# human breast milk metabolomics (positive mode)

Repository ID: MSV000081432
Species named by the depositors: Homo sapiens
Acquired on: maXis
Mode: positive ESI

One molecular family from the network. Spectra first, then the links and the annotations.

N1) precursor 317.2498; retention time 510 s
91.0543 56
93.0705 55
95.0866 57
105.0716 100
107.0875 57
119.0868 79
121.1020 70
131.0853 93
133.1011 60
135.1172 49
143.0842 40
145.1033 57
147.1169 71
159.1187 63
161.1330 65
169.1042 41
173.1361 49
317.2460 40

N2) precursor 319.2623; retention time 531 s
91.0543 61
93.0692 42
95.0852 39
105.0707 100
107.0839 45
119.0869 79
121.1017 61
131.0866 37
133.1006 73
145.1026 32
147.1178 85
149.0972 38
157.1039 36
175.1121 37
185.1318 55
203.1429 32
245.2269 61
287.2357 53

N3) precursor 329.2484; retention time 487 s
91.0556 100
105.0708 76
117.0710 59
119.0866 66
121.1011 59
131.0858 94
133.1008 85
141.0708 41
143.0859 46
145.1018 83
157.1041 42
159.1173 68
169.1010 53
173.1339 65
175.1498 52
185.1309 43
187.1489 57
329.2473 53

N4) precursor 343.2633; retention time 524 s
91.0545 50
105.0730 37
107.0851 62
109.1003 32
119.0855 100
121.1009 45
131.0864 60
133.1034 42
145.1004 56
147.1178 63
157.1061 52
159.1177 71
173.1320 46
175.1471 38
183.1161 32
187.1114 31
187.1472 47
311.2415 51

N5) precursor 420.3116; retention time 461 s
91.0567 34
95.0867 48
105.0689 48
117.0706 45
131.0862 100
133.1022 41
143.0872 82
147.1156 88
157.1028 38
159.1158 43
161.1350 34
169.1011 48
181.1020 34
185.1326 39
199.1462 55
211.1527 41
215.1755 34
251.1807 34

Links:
N2 - N1: 2.0125 (+H2)
N4 - N2: 24.0010 (+C2)
N3 - N1: 11.9986 (+C)
N5 - N3: 91.0632 (+C3H9NO2)

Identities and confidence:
N2: C21H34O2, [M+H]+: FA 20:4 methyl ester or an isomer (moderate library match).
N1: Ion formula C21H33O2+; adduct and structure open.
N4: Ion formula C23H35O2+; adduct and structure open.
N3: Tentative: FA 22:6 (C22H32O2, [M+H]+).
N5: Tentative composition C25H42NO4+.
